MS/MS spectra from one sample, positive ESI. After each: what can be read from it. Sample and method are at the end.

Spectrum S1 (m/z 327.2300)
81.070:7[C6H9+] 91.054:10[C7H7+] 93.070:6[C7H9+] 95.016:11 105.070:7[C8H9+] 119.085:13[C9H11+] 129.070:9[C10H9+] 157.101:7[C12H13+] 163.093:6 171.118:7 199.148:10[C15H19+] 213.164:9[C16H21+] 267.212:10[C20H27+ loss of H5NaO2] 269.065:8 291.212:9 309.223:8 327.232:100[C20H32NaO2+ precursor]
Result: The ion is C20H32NaO2+. RT 6.5 min.

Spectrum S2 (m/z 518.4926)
54.073:6 178.859:5 225.964:5 262.253:11[C18H32N+] 264.269:100[C18H34N+] 282.279:12[C18H36NO+] 372.427:6
Result: Cer 18:1;O2/16:1, C34H65NO3, [M+H-H2O]+; ceramide by its class-specific fragments. RT 9.9 min.

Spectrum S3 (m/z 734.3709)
70.066:100[C4H8N+] 72.081:17[C4H10N+] 74.061:7[C3H8NO+] 84.045:14[C4H6NO+] 84.081:22[C5H10N+] 86.097:77[C5H12N+] 101.071:13[C4H9N2O+] 102.055:16[C4H8NO2+] 110.071:14[C5H8N3+] 129.103:17 130.066:6[C9H8N+] 136.076:7[C8H10NO+] 157.133:15[C8H17N2O+] 159.092:13[C10H11N2+] 173.129:16[C8H17N2O2+] 185.129:21[C9H17N2O2+] 199.108:20[C9H15N2O3+] 201.124:22[C9H17N2O3+] 217.083:16 227.103:29[C10H15N2O4+] 253.119:8 479.216:14
Result: C34H52N7O11+; most likely C34H51N7O11 as [M+H]+. No structure assigned. Class: Polypeptides. RT 2.6 min.

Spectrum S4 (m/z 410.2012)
70.066:22[C4H8N+] 72.081:20[C4H10N+] 74.060:3 84.045:10[C4H6NO+] 84.081:13[C5H10N+] 86.097:26[C5H12N+] 102.055:3 110.071:8[C5H8N3+] 120.081:18[C8H10N+] 129.102:14 130.086:4 136.076:29[C8H10NO+] 147.113:4[C6H15N2O2+] 182.129:4[C9H16N3O+] 183.113:7[C9H15N2O2+] 188.071:3 194.090:3 240.096:9[C8H15N3NaO4+] 249.161:11[C14H21N2O2+] 266.110:6[C7H16N5O6+] 297.117:100[C10H18N4NaO5+] 410.202:93[C16H29N5NaO6+ precursor]
Result: C16H29N5NaO6+; most likely C16H29N5O6 as [M+Na]+. No structure assigned. Another ion of the same compound would help confirm this. RT 1.0 min.

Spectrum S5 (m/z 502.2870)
70.066:23[C4H8N+] 72.081:60[C4H10N+] 84.045:10[C4H6NO+] 84.081:7[C5H10N+] 86.097:100[C5H12N+] 102.055:8[C4H8NO2+] 129.102:9 130.050:7[C5H8NO3+] 131.118:10[C6H15N2O+] 143.118:11[C7H15N2O+] 147.077:17[C5H11N2O3+] 157.134:20[C8H17N2O+] 171.113:11[C8H15N2O2+] 185.129:42[C9H17N2O2+] 201.087:27[C8H13N2O4+] 201.123:16[C9H17N2O3+] 215.139:14[C10H19N2O3+] 229.119:20[C10H17N2O4+] 242.150:13[C11H20N3O3+] 243.134:18[C11H19N2O4+] 260.161:12[C11H22N3O4+] 284.196:8[C14H26N3O3+]
Result: C22H40N5O8+; most likely C22H39N5O8 as [M+H]+. No structure assigned. Class: Carboxylic acids and derivatives. RT 2.4 min.

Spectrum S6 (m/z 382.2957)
56.050:11[C3H6N+] 57.070:2 67.055:3 69.070:2 74.060:35[C3H8NO+] 81.070:4[C6H9+] 93.070:2 95.086:4 102.055:40[C4H8NO2+] 104.108:2 109.101:2 120.066:100[C4H10NO3+] 121.069:3 123.924:2 289.745:2 382.294:3[C22H40NO4+ precursor]
Result: The ion is C22H40NO4+. RT 6.9 min.

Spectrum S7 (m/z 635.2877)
74.060:58[C3H8NO+] 84.045:13[C4H6NO+] 86.097:71[C5H12N+] 88.040:10[C3H6NO2+] 102.055:42[C4H8NO2+] 110.072:9[C5H8N3+] 120.066:29[C4H10NO3+] 130.050:10[C5H8NO3+] 141.066:16[C6H9N2O2+] 159.077:12[C6H11N2O3+] 173.056:31[C6H9N2O4+] 201.125:10 213.087:24[C9H13N2O4+] 215.140:38[C10H19N2O3+] 228.098:31[C9H14N3O4+] 231.098:13[C9H15N2O5+] 238.083:38[C10H12N3O4+] 256.093:100[C10H14N3O5+] 274.102:51[C8H14N6O5+•] 326.174:12 385.136:56 403.146:14
Result: C25H43N6O13+; most likely C25H42N6O13 as [M+H]+. No structure assigned. RT 1.1 min.

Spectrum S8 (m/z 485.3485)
64.070:4 70.065:44[C4H8N+] 79.054:7[C6H7+] 95.086:5[C7H11+] 112.087:12[C5H10N3+] 115.087:7[C5H11N2O+] 116.070:10[C5H10NO2+] 131.086:7[C10H11+] 158.092:20[C6H12N3O2+] 175.120:20[C6H15N4O2+] 398.424:6 485.350:100[C28H45N4O3+ precursor]
Result: C28H45N4O3+; most likely C28H44N4O3 as [M+H]+. No structure assigned. Class: Carboxylic acids and derivatives. RT 5.9 min.

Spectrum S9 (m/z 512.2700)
70.065:19[C4H8N+] 86.097:15[C5H12N+] 119.086:7[C9H11+] 126.022:37[C2H8NO3S+] 163.112:5[C11H15O+] 173.096:4[C12H13O+] 189.128:5[C13H17O+] 199.148:5[C15H19+] 208.064:9[C7H14NO4S+] 209.133:100[C16H17+] 210.137:7 223.148:4[C17H19+] 227.143:9[C16H19O+] 229.155:15 315.210:9[C24H27+] 333.221:34[C24H29O+] 334.225:4 351.232:33[C24H31O2+] 369.243:12[C24H33O3+] 458.237:8[C26H36NO4S+ loss of 3 H2O] 476.247:18[C26H38NO5S+ loss of 2 H2O] 494.257:9[C26H40NO6S+ loss of H2O]
Result: C26H42NO7S+; most likely C26H41NO7S as [M+H]+. No structure assigned. Class: Steroids and steroid derivatives. RT 3.7 min.
Possible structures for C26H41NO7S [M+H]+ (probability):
CC(CCC(=O)NCCS(=O)(=O)O)C1CCC2C3C(O)CC4=CC(=O)CCC4(C)C3CC(O)C12C (in silico), p=0.11
something else, p=0.89

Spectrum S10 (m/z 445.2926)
60.081:2 69.966:1 85.029:24[C4H5O2+] 281.994:1 416.905:1 427.319:1 445.293:100[C25H42NaO5+ precursor]
Result: The ion is C25H42NaO5+. Another ion of the same compound would help confirm this. RT 5.5 min.

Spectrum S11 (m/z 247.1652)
56.050:4 69.070:7[C5H9+] 70.065:20[C4H8N+] 72.081:18[C4H10N+] 74.060:4[C3H8NO+] 84.045:4[C4H6NO+] 84.081:15[C5H10N+] 86.097:100[C5H12N+] 88.039:18[C3H6NO2+] 110.071:17 116.071:8[C5H10NO2+] 120.081:13[C8H10N+] 129.102:8 130.086:5[C6H12NO2+] 132.102:22[C6H14NO2+] 134.081:32[C5H12NO3+] 141.102:7[C7H13N2O+] 147.113:7[C6H15N2O2+] 166.087:10[C9H12NO2+ loss of C2H11NO2] 187.108:7[C8H15N2O3+ loss of C3H8O] 201.123:20[C9H17N2O3+ loss of C2H6O] 212.092:9
Result: C11H23N2O4+; most likely C11H22N2O4 as [M+H]+. No structure assigned. Class: Carboxylic acids and derivatives. RT 0.8 min.

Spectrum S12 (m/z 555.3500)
70.066:98[C4H8N+] 72.081:31[C4H10N+] 74.060:7[C3H8NO+] 84.045:11[C4H6NO+] 84.081:15[C5H10N+] 86.097:100[C5H12N+] 87.100:5 101.071:6[C4H9N2O+] 110.071:13[C5H8N3+] 120.081:15[C8H10N+] 129.102:15 136.076:11[C8H10NO+] 183.113:7[C9H15N2O2+] 183.150:16[C10H19N2O+] 187.144:12[C9H19N2O2+] 200.139:8[C9H18N3O2+] 201.124:8[C9H17N2O3+] 211.144:10[C11H19N2O2+] 215.139:54[C10H19N2O3+] 228.135:30[C10H18N3O3+] 229.155:10[C11H21N2O3+] 326.171:8[C15H24N3O5+]
Result: C26H47N6O7+; most likely C26H46N6O7 as [M+H]+. No structure assigned. RT 3.2 min.

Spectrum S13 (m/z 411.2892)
81.070:33[C6H9+] 93.070:26[C7H9+] 95.086:41[C7H11+] 105.070:23[C8H9+] 107.086:25[C8H11+] 109.101:22[C8H13+] 121.101:19[C9H13+] 135.117:25[C10H15+] 145.102:22[C11H13+] 147.117:28[C11H15+] 159.118:41[C12H15+] 161.133:30[C12H17+] 173.133:32[C13H17+] 185.132:19[C14H17+] 211.149:20[C16H19+] 213.164:20[C16H21+] 215.180:18 239.179:20 253.195:23 281.226:21 393.280:43[C27H37O2+ loss of H2O] 411.288:100[C27H39O3+ precursor]
Result: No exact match. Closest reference: 9-acetyl-17-hydroxy-10,14-dimethyl-20-oxahexacyclo[11.9.0.0<2,10>.0<4,9>.0<14, 19>.0<19,21>]docosane, CC(=O)C12CCCCC1CC1C3CC4OC45CC(O)CCC5(C)C3CCC12C ([M+H-H2O]+ 369.2788), shifted by +42.0106 (+C2H2O). Ion formula C27H39O3+. The formula is firmer than the structure. RT 4.8 min.

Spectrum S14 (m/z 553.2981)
60.045:7[C2H6NO+] 70.066:29[C4H8N+] 72.081:9[C4H10N+] 84.045:10[C4H6NO+] 84.081:43[C5H10N+] 86.097:41[C5H12N+] 102.055:15[C4H8NO2+] 110.071:46[C5H8N3+] 120.081:21[C8H10N+] 124.087:7[C6H10N3+] 129.102:100 130.106:10 136.076:32[C8H10NO+] 147.113:7[C6H15N2O2+] 191.083:15[C10H11N2O2+] 226.080:13 240.134:14[C11H18N3O3+] 325.149:13 350.149:6 438.233:11[C20H32N5O6+] 440.177:8[C18H26N5O8+] 454.229:14[C20H32N5O7+ loss of C5H9NO]
Result: The ion is C25H41N6O8+. Another ion of the same compound would help confirm this. RT 2.1 min.

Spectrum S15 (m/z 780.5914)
57.034:10[C3H5O+] 57.070:36[C4H9+] 59.050:12[C3H7O+] 67.055:27[C5H7+] 69.070:8[C5H9+] 71.086:13[C5H11+] 79.054:8[C6H7+] 81.070:28[C6H9+] 85.101:9[C6H13+] 93.070:30[C7H9+] 95.086:30[C7H11+] 107.086:8[C8H11+] 121.102:12[C9H13+] 164.008:11 184.073:33[C5H15NO4P+] 276.118:7 294.313:9 389.306:100[C25H41O3+] 392.296:26[C27H38NO+] 637.904:8 729.818:7 772.059:9
Result: The ion is C45H83NO7P+. Class: Glycerophospholipids. RT 9.1 min.

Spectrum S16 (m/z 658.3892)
70.066:55[C4H8N+] 72.081:27[C4H10N+] 84.081:40[C5H10N+] 86.097:59[C5H12N+] 112.087:6[C5H10N3+] 114.066:8[C4H8N3O+] 115.087:6[C5H11N2O+] 116.071:9[C5H10NO2+] 126.092:100[C7H12NO+] 129.102:8 138.055:7[C7H8NO2+] 158.093:12[C6H12N3O2+] 175.119:27[C6H15N4O2+] 185.165:46[C10H21N2O+] 201.087:6[C8H13N2O4+] 213.160:26[C11H21N2O2+] 228.135:7[C10H18N3O3+] 244.166:6[C11H22N3O3+] 274.092:6[C11H16NO7+] 285.155:16[C11H25O8+] 317.194:7[C12H25N6O4+] 658.395:34[C28H52N9O9+ precursor]
Result: The ion is C28H52N9O9+. Class: Polypeptides. RT 0.6 min.

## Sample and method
Species: Mus musculus
MS platform: Q Exactive
Sample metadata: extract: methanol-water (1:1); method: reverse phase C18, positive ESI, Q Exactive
Dataset: ABX 3D Mouse Plates 1-16
